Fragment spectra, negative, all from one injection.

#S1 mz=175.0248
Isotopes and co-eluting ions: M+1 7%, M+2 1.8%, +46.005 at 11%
33-100% | 59.0139 [C2H3O2-] 71.0139 [C3H3O2-] 87.0089 [C3H3O3-] 115.0038 [C4H3O4-] 175.0249 [precursor]
8-33% | 156.9441
0-8% | 132.0856
-> The ion is C6H7O6-. Likely class: Dihydrofurans. Observed at 289 s. CE 30.

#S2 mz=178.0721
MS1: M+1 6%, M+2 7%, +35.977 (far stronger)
33-100% | 160.0623 [C6H10NO4-] 178.0725 [precursor]
8-33% | 56.0509 [C3H6N-] 56.8945 93.8558 108.1142
-> The ion is C6H12NO5-. Observed at 289 s. CE 30.

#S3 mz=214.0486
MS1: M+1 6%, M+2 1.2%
33-100% | 78.9591 [O3P-] 140.0119 [C2H7NO4P-] 214.0487 [precursor]
8-33% | 152.9960 [C3H6O5P-] 202.0788 203.0867
0-8% | 201.0716
-> The ion is C5H13NO6P-. Likely class: Glycerophospholipids. Observed at 289 s. CE 40.

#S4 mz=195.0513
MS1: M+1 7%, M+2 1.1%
33-100% | 75.0088 [C2H3O3-] 195.0511 [precursor]
8-33% | 59.0139 [C2H3O2-] 85.0295 [C4H5O2-] 87.0088 [C3H3O3-] 99.0088 [C4H3O3-] 129.0194 [C5H5O4-] 159.0300 [C6H7O5-] 176.8954
0-8% | 57.0345 [C3H5O-] 71.0139 [C3H3O2-] 89.0245 [C3H5O3-] 177.0405 [C6H9O6-]
-> Formula C6H12O7, ion [M-H]-. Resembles Gluconic acid (O=C(O)C(O)C(O)C(O)C(O)CO) but not peak for peak; possibly an isomer. (Organic oxygen compounds / Organooxygen compounds). Observed at 291 s. CE 30.

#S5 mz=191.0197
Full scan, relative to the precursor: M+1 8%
33-100% | 87.0088 [C3H3O3-] 111.0089 [C5H3O3-] 191.0198 [precursor]
8-33% | 57.0349 [C3H5O-] 59.0140 [C2H3O2-] 71.0140 [C3H3O2-] 85.0297 [C4H5O2-] 89.0249 [C3H5O3-] 101.0246 [C4H5O3-] 129.0199 [C5H5O4-]
0-8% | 99.0092 [C4H3O3-] 163.1711
-> Ion C6H7O7-, likely [M-H]- of C6H8O7; structure open. Observed at 293 s. CE 30.
Structure candidates for C6H8O7 [M-H]-, most likely first: Citric acid, O=C(O)CC(O)(CC(=O)O)C(=O)O, p=0.43 | Isocitric acid, O=C(O)CC(C(=O)O)C(O)C(=O)O, p=0.08 | 2,3,4,5-tetrahydroxy-6-oxohex-2-enoic acid, O=CC(O)C(O)C(O)=C(O)C(=O)O, p=0.07 | other, p=0.42

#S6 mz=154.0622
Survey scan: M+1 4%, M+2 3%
33-100% | 154.0625 [precursor]
8-33% | 93.0460 [C5H5N2-] 137.0358 [C6H5N2O2-]
0-8% | 72.0093 [C2H2NO2-] 80.0380 [C4H4N2-•] 81.0458 [C4H5N2-] 108.0572 [C5H6N3-] 110.0724 [C5H8N3-] 112.0521 136.0522 [C6H6N3O-]
-> Putatively histidine (C6H9N3O2, [M-H]-): NC(Cc1cnc[nH]1)C(=O)O. Compound class: Carboxylic acids and derivatives. Observed at 294 s. CE 30.

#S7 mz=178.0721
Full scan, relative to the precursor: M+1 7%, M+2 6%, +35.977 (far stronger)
33-100% | 160.0616 [C6H10NO4-] 178.0721 [precursor]
8-33% | 56.0509 [C3H6N-] 80.0592 84.0457 [C4H6NO-] 130.0513 [C5H8NO3-] 132.0998
-> The ion is C6H12NO5-. Observed at 294 s. CE 30.
Structure candidates for C6H13NO5 [M-H]-, most likely first: Tricine, O=C(O)CNC(CO)(CO)CO, p=0.29 | 2-(2,3-dihydroxypropylamino)-3-hydroxypropanoic acid, O=C(O)C(CO)NCC(O)CO, p=0.03 | other, p=0.68

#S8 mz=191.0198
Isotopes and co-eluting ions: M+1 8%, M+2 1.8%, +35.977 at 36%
33-100% | 87.0087 [C3H3O3-] 111.0090 [C5H3O3-]
8-33% | 56.0647 57.0346 [C3H5O-] 71.0140 [C3H3O2-] 85.0298 [C4H5O2-] 89.0248 [C3H5O3-] 99.0088 [C4H3O3-] 101.0248 [C4H5O3-] 115.0632 127.9367 129.0202 [C5H5O4-] 191.0200 [precursor]
-> Ion C6H7O7-, likely [M-H]- of C6H8O7; structure open. Observed at 299 s. CE 30.
Structure candidates for C6H8O7 [M-H]-, most likely first: O=C(O)C(=O)C(=O)C(O)C(O)CO, p=0.38 | other, p=0.62

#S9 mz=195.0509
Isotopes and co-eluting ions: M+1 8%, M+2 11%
33-100% | 75.0088 [C2H3O3-] 176.8953 195.0510 [precursor]
8-33% | 59.0139 [C2H3O2-] 85.0295 [C4H5O2-] 99.0088 [C4H3O3-] 129.0195 [C5H5O4-] 159.0299 [C6H7O5-]
0-8% | 57.0346 [C3H5O-] 71.0139 [C3H3O2-] 80.9652 87.0085 [C3H3O3-] 89.0246 [C3H5O3-] 114.0190 116.9287 177.0404 [C6H9O6-] 177.9029
-> [M-H]- of C6H12O7. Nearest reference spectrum Gluconic acid, O=C(O)C(O)C(O)C(O)C(O)CO; the fit is partial, so an isomer is as likely. Belongs to Organic oxygen compounds / Organooxygen compounds. Observed at 302 s. CE 30.

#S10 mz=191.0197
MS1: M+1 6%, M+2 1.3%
33-100% | 87.0088 [C3H3O3-] 111.0089 [C5H3O3-]
8-33% | 85.0296 [C4H5O2-] 191.0199 [precursor]
0-8% | 57.0346 [C3H5O-] 129.0195 [C5H5O4-]
-> Citric acid, C6H8O7, [M-H]-, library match (level 2). SMILES O=C(O)CC(O)(CC(=O)O)C(=O)O. (Organic acids and derivatives / Carboxylic acids and derivatives). Observed at 304 s. CE 30.

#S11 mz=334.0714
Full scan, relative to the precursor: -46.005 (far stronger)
33-100% | 201.0710 202.0788 203.0870
0-8% | 128.0357 [C5H6NO3-] 143.0468 [C5H7N2O3-] 282.0731 [C11H12N3O6-] 334.0699 [precursor]
-> The ion is C11H16N3O7S-. Likely class: Carboxylic acids and derivatives. This ion alone may not settle the call. Observed at 304 s. CE 40.

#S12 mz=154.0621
33-100% | 154.0621 [precursor]
8-33% | 66.0303 84.0169 93.0463 [C5H5N2-] 112.0521 [C4H6N3O-] 117.0867 137.0358 [C6H5N2O2-]
-> The ion is C6H8N3O2-. Observed at 304 s. CE 30.

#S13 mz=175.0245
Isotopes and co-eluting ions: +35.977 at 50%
33-100% | 59.0140 [C2H3O2-] 87.0090 [C3H3O3-] 115.0038 [C4H3O4-] 175.0256 [precursor]
8-33% | 71.0142 [C3H3O2-] 106.9975
-> The ion is C6H7O6-. Likely class: Dihydrofurans. Observed at 305 s. CE 30.

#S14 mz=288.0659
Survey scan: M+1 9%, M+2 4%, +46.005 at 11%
33-100% | 160.0075 [C5H6NO3S-] 201.0717 202.0788 203.0871
8-33% | 78.9593 86.9913 [C3H3OS-] 116.0180 [C4H6NOS-] 127.0512 [C5H7N2O2-] 210.0897 254.0792 [C10H12N3O5-]
0-8% | 74.0248 [C2H4NO2-] 116.9284 129.9975 [C4H4NO2S-] 167.0835 [C8H11N2O2-] 171.0425 240.8686 256.8616 270.8761
-> Ion C10H14N3O5S-, likely [M-H]- of C10H15N3O5S; structure open. Likely class: Carboxylic acids and derivatives. Observed at 307 s. CE 40.
Structure candidates for C10H15N3O5S [M-H]-, most likely first: O=C(O)CNC(=O)C(CS)NC(=O)C1CCC(=O)N1 (in silico), p=0.08 | O=C(O)CNC(=O)C1CSC2(CCC(C(=O)O)N2)N1, p=0.04 | NC(CCC1=NC(C(=O)NCC(=O)O)CS1)C(=O)O, p=0.03 | other, p=0.85

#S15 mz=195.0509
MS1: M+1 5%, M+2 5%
33-100% | 75.0088 [C2H3O3-] 176.8954 195.0513 [precursor]
8-33% | 59.0139 [C2H3O2-] 87.0088 [C3H3O3-] 99.0088 [C4H3O3-] 129.0195 [C5H5O4-] 159.0299 [C6H7O5-]
0-8% | 57.0347 [C3H5O-] 71.0139 [C3H3O2-] 80.9652 85.0295 [C4H5O2-] 89.0245 [C3H5O3-] 114.0190 115.0219 116.9289 177.0409 [C6H9O6-] 177.9035
-> C6H12O7, [M-H]-: Gluconic acid or an isomer (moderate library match). OC(=O)C(O)C(O)C(O)C(O)CO. Belongs to Organic oxygen compounds / Organooxygen compounds. Observed at 307 s. CE 30.

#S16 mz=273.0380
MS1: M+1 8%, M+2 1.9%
33-100% | 78.9590 [O3P-] 110.9852 [CH4O4P-]
8-33% | 111.9887 202.0788 203.0870 242.0152
0-8% | 96.9697 [H2O4P-] 201.0710 241.0118 [C6H10O8P-]
-> Ion C7H14O9P-, likely [M-H]- of C7H15O9P; structure open. Observed at 309 s. CE 40.
Structure candidates for C7H15O9P [M-H]-, most likely first: COP(=O)(O)OC1C(O)C(O)C(O)C(O)C1O, p=0.43 | COP(=O)(O)OC1OC(CO)C(O)C(O)C1O, p=0.24 | COP(=O)(O)OCC1OC(O)C(O)C(O)C1O, p=0.05 | COC1OC(COP(=O)(O)O)C(O)C(O)C1O, p=0.05 | other, p=0.23

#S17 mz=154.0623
33-100% | 154.0627 [precursor]
8-33% | 93.0456 [C5H5N2-] 110.0721 [C5H8N3-] 112.0522 [C4H6N3O-] 137.0353 [C6H5N2O2-] 139.0413
-> The ion is C6H8N3O2-. Likely class: Carboxylic acids and derivatives. Observed at 310 s. CE 30.

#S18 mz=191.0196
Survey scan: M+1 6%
33-100% | 87.0088 [C3H3O3-] 111.0088 [C5H3O3-]
8-33% | 85.0295 [C4H5O2-] 191.0198 [precursor]
0-8% | 57.0346 [C3H5O-] 129.0195 [C5H5O4-]
-> Level 2: Citric acid | C6H8O7 | [M-H]- | O=C(O)CC(O)(CC(=O)O)C(=O)O. Compound class: Organic acids and derivatives > Carboxylic acids and derivatives. Observed at 311 s. CE 30.

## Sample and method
Acquired on: Thermo Orbitrap Exploris 120
Run type: pooled QC
Sample: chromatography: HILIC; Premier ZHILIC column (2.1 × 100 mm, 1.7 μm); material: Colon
Data set: In Vivo Metabolic Flux Analysis of Glycolysis and the Pentose Phosphate Pathway Using U-¹³C-Glucose Stable Isotope Tracing
